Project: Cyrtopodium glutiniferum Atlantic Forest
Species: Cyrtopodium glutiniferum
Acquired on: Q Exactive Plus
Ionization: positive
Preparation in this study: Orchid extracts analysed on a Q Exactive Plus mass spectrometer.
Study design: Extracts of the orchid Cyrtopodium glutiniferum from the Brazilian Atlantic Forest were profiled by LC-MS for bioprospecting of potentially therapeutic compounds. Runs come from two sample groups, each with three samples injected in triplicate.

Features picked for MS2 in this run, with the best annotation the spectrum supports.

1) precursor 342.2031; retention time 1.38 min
mz 70.066 intens 247 [C4H8N+], mz 85.029 intens 222 [C4H5O2+], mz 107.050 intens 100 [C7H7O+], mz 110.097 intens 123 [C7H12N+], mz 118.050 intens 83 [C4H8NO3+], mz 121.065 intens 985 [C8H9O+], mz 122.069 intens 129, mz 126.056 intens 85 [C6H8NO2+], mz 134.097 intens 706 [C9H12N+], mz 137.060 intens 189 [C8H9O2+], mz 145.050 intens 86 [C6H9O4+], mz 146.082 intens 770 [C6H12NO3+], mz 161.108 intens 135 [C10H13N2+], mz 163.060 intens 115 [C6H11O5+], mz 200.036 intens 129, mz 219.150 intens 121 [C13H19N2O+], mz 306.121 intens 86, mz 306.182 intens 232, mz 324.144 intens 366, mz 324.192 intens 151, mz 325.147 intens 109, mz 342.203 intens 1000 [precursor]
Interpretation: Formula C16H27N3O5 ([M+H]+), rings plus double bonds: 5. No structure assigned.

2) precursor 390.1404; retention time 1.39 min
mz 57.071 intens 89 [C4H9+], mz 69.034 intens 39, mz 70.066 intens 88, mz 71.086 intens 122 [C5H11+], mz 81.034 intens 47 [C5H5O+], mz 85.029 intens 48 [C4H5O2+], mz 86.097 intens 47, mz 97.029 intens 51 [C5H5O2+], mz 107.050 intens 1000 [C7H7O+], mz 108.053 intens 83, mz 110.072 intens 40, mz 123.045 intens 44 [C7H7O2+], mz 127.040 intens 65 [C6H7O3+], mz 146.027 intens 73, mz 149.024 intens 947 [C8H5O3+], mz 167.034 intens 127 [C8H7O4+], mz 187.061 intens 65 [C8H11O5+], mz 230.069 intens 58, mz 231.077 intens 41, mz 259.109 intens 60, mz 266.070 intens 136, mz 355.188 intens 97
Interpretation: Likely formula C16H20O10 ([M+NH4]+, ion C16H24NO10+).
Ranked candidates for C16H20O10 [M+NH4]+: O=C(O)CC(=O)OCC1OC(Oc2ccccc2CO)C(O)C(O)C1O (in silico), p=0.14; not listed, p=0.86

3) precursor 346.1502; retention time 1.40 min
mz 70.066 intens 98, mz 72.082 intens 222, mz 84.081 intens 111, mz 85.029 intens 54 [C4H5O2+], mz 86.097 intens 270, mz 107.050 intens 1000 [C7H7O+], mz 108.053 intens 106, mz 120.081 intens 27, mz 121.065 intens 75 [C8H9O+], mz 122.060 intens 57, mz 127.039 intens 30, mz 130.087 intens 31, mz 152.071 intens 72 [C8H10NO2+], mz 166.087 intens 27, mz 167.070 intens 263 [C9H11O3+], mz 185.165 intens 63, mz 200.072 intens 174 [C12H10NO2+], mz 213.160 intens 70, mz 247.142 intens 62, mz 281.150 intens 93, mz 329.114 intens 165, mz 346.146 intens 223
Interpretation: The ion is C15H24NO8+.

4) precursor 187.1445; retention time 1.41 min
mz 60.045 intens 49 [C2H6NO+], mz 69.034 intens 44 [C4H5O+], mz 69.071 intens 46 [C5H9+], mz 72.045 intens 113 [C3H6NO+], mz 81.034 intens 84 [C5H5O+], mz 85.029 intens 56 [C4H5O2+], mz 86.097 intens 872 [C5H12N+], mz 87.101 intens 70, mz 99.045 intens 16, mz 109.029 intens 17, mz 111.081 intens 71 [C7H11O+ loss of C2H8N2O], mz 127.040 intens 23, mz 128.071 intens 18, mz 128.108 intens 905 [C7H14NO+ loss of C2H5NO], mz 129.111 intens 88, mz 142.087 intens 20, mz 145.134 intens 1000 [C7H17N2O+ loss of C2H2O], mz 146.138 intens 114, mz 169.134 intens 25, mz 170.082 intens 25, mz 170.118 intens 21, mz 187.145 intens 282 [precursor]
Interpretation: The ion is C9H19N2O2+.

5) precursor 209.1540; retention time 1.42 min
mz 55.055 intens 425 [C4H7+], mz 81.071 intens 162 [C6H9+], mz 83.050 intens 1000 [C5H7O+], mz 83.086 intens 562 [C6H11+], mz 87.045 intens 200 [C4H7O2+], mz 93.071 intens 154 [C7H9+], mz 95.050 intens 364 [C6H7O+], mz 95.086 intens 177 [C7H11+], mz 107.086 intens 309 [C8H11+], mz 109.065 intens 353 [C7H9O+], mz 109.102 intens 341 [C8H13+], mz 111.081 intens 133 [C7H11O+ loss of C6H10O], mz 121.102 intens 327 [C9H13+ loss of C4H8O2], mz 124.076 intens 320, mz 125.097 intens 189 [C8H13O+ loss of C5H8O], mz 133.102 intens 222 [C10H13+ loss of C3H8O2], mz 149.133 intens 154 [C11H17+ loss of C2H4O2], mz 151.112 intens 618 [C10H15O+ loss of C3H6O], mz 153.091 intens 206 [C9H13O2+ loss of C4H8], mz 167.144 intens 919 [C11H19O+ loss of C2H2O], mz 191.143 intens 150 [C13H19O+ loss of H2O], mz 209.154 intens 728 [precursor]
Interpretation: The ion is C13H21O2+.
